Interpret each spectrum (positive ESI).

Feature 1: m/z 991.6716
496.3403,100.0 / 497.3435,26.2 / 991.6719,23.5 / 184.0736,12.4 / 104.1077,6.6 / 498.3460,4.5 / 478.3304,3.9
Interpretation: Ion formula C48H101N2O14P2+; adduct and structure open. Elutes at 7.0 min.
Peaks: 991.6719 = C48H101N2O14P2+ (precursor); 496.3403 = C24H51NO7P+; 184.0736 = C5H15NO4P+; 104.1077 = C5H14NO+

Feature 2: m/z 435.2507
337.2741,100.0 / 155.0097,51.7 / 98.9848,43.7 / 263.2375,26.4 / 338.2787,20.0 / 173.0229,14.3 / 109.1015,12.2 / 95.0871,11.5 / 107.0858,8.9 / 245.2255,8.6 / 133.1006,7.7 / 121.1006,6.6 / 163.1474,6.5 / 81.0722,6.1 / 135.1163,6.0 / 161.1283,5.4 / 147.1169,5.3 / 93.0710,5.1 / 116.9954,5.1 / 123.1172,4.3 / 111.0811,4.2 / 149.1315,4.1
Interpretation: Ion formula C21H40O7P+; adduct and structure open. This ion alone may not settle the call. Elutes at 7.1 min.
Peaks: 337.2741 = C21H37O3+; 263.2375 = C18H31O+; 147.1169 = C11H15+; 135.1163 = C10H15+; 133.1006 = C10H13+; 123.1172 = C9H15+; 121.1006 = C9H13+; 111.0811 = C7H11O+; 109.1015 = C8H13+; 107.0858 = C8H11+; 98.9848 = H4O4P+; 93.0710 = C7H9+

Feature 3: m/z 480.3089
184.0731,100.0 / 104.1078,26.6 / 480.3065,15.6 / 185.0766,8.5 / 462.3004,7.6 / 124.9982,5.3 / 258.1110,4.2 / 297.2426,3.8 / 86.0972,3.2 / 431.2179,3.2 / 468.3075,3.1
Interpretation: LPC 15:1, C23H46NO7P, [M+H]+; lysophosphatidylcholine by its class-specific fragments. Elutes at 6.4 min.
Peaks: 480.3065 = C23H47NO7P+ (precursor); 462.3004 = C23H45NO6P+; 258.1110 = C8H21NO6P+; 184.0731 = C5H15NO4P+; 104.1078 = C5H14NO+

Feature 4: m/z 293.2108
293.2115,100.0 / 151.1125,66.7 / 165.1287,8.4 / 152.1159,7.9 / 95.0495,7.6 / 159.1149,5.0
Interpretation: Ion formula C18H29O3+; adduct and structure open. Elutes at 6.8 min.
Ranked candidates for C18H28O3 [M+H]+: FA 18:4+1O, CCC=CCC1C(=O)C=CC1CCCCCCCC(=O)O: 0.07; 12,13(S)-EOTrE, CCC=CCC1OC1=CC=CCCCCCCCC(=O)O: 0.04; not listed: 0.89
Peaks: 293.2115 = C18H29O3+ (precursor); 165.1287 = C11H17O+; 151.1125 = C10H15O+; 95.0495 = C6H7O+

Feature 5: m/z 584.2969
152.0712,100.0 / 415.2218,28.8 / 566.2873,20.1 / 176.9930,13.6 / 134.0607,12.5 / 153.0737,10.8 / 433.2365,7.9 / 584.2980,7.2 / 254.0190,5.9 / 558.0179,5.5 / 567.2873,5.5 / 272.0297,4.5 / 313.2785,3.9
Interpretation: Best formula C30H39F2N7OS as [M+H]+; not identified further. Elutes at 7.6 min.
Peaks: 584.2980 = C30H40F2N7OS+ (precursor); 566.2873 = C30H38F2N7S+; 272.0297 = C13H7FN3OS+; 134.0607 = C8H8NO+

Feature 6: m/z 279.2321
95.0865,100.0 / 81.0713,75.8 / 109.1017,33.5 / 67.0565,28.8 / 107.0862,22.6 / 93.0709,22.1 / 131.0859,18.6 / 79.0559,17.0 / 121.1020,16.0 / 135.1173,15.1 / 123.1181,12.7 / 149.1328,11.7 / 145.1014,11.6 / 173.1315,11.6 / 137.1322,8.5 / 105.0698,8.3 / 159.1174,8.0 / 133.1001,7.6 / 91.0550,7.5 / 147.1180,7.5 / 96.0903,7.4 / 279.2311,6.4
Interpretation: Ion formula C18H31O2+; adduct and structure open. Elutes at 7.1 min.
Peaks: 279.2311 = C18H31O2+ (precursor); 149.1328 = C11H17+; 147.1180 = C11H15+; 145.1014 = C11H13+; 137.1322 = C10H17+; 135.1173 = C10H15+; 131.0859 = C10H11+; 121.1020 = C9H13+; 109.1017 = C8H13+; 107.0862 = C8H11+; 105.0698 = C8H9+; 95.0865 = C7H11+; 93.0709 = C7H9+; 91.0550 = C7H7+

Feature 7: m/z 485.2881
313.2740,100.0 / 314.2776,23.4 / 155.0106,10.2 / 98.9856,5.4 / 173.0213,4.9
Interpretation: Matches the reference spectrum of LPG 16:0: C22H45O9P, ion [M+H]+. Branching and the place of the chain on the backbone are not determined. Elutes at 7.1 min.
Peaks: 313.2740 = C19H37O3+; 173.0213 = C3H10O6P+; 155.0106 = C3H8O5P+

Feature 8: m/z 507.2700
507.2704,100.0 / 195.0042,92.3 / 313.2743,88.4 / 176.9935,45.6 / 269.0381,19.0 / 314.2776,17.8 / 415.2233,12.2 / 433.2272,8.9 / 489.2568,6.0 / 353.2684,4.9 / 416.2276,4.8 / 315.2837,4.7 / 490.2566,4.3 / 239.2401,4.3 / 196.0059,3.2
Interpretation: [M+Na]+ of LPG 16:0, C22H45O9P. Elutes at 7.1 min.
Peaks: 507.2704 = C22H45NaO9P+ (precursor); 415.2233 = C19H37NaO6P+; 313.2743 = C19H37O3+; 195.0042 = C3H9NaO6P+; 176.9935 = C3H7NaO5P+

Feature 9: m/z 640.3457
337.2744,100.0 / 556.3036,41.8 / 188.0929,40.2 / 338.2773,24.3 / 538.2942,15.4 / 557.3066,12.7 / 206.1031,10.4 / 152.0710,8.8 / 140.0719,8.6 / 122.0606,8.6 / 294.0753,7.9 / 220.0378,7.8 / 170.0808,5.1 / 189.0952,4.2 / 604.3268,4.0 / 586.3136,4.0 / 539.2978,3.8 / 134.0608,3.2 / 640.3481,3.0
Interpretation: C29H55NO12P+; most likely C29H54NO12P as [M+H]+. No structure assigned. Elutes at 6.6 min.
Ranked candidates for C29H54NO12P [M+H]+: CCCCCC=CCC=CCCCCCCCC(=O)OCC(O)COP(=O)(O)OCCNCC1(O)OCC(O)C(O)C1O: 0.44; CCCCCC=CCC=CCCCCCCCC(=O)OC(CO)COP(=O)(O)OCCNCC1(O)OCC(O)C(O)C1O: 0.27; Hexosyl LPE 18:2, CCCCCC=CCC=CCCCCCCCC(=O)OC(CO)COP(=O)(O)OCCNC1OC(CO)C(O)C(O)C1O: 0.06; not listed: 0.23
Peaks: 640.3481 = C29H55NO12P+ (precursor); 556.3036 = C28H47NO8P+; 538.2942 = C28H45NO7P+; 337.2744 = C21H37O3+; 294.0753 = C10H17NO7P+; 220.0378 = C7H11NO5P+; 206.1031 = C8H16NO5+; 188.0929 = C8H14NO4+; 170.0808 = C8H12NO3+; 152.0710 = C8H10NO2+; 140.0719 = C7H10NO2+; 122.0606 = C7H8NO+

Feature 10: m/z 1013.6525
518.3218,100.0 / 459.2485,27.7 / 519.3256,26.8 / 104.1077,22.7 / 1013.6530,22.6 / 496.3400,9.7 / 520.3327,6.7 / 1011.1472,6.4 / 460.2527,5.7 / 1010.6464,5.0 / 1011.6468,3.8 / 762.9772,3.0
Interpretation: Ion formula C48H100N2NaO14P2+; adduct and structure open. Elutes at 7.0 min.
Peaks: 518.3218 = C24H50NNaO7P+; 104.1077 = C5H14NO+

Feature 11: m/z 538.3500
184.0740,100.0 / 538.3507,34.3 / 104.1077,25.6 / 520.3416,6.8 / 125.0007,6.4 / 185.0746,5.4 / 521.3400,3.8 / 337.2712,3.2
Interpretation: C26H53NO8P+; most likely C26H52NO8P as [M+H]+. No structure assigned. Likely class: Glycerophospholipids. Elutes at 5.9 min.
Peaks: 538.3507 = C26H53NO8P+ (precursor); 520.3416 = C26H51NO7P+; 184.0740 = C5H15NO4P+; 125.0007 = C2H6O4P+; 104.1077 = C5H14NO+

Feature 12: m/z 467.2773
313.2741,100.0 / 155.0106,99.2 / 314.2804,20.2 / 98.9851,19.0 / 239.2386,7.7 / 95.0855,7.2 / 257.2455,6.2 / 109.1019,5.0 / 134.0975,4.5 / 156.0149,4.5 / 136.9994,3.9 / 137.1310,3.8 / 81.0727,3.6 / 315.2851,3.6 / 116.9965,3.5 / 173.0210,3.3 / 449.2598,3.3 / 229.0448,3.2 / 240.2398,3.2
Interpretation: Ion formula C22H44O8P+; adduct and structure open. Likely class: Glycerophospholipids. Elutes at 7.1 min.
Peaks: 313.2741 = C19H37O3+; 155.0106 = C3H8O5P+; 109.1019 = C8H13+; 98.9851 = H4O4P+; 95.0855 = C7H11+

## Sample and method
Source given for the study: food metagenome
Mass spectrometer: maXis
Material: food and beverage
Extract: ethanol
Method: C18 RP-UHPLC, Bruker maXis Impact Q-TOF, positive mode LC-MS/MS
Dataset: Global Foodomics dataset 3500
Accession: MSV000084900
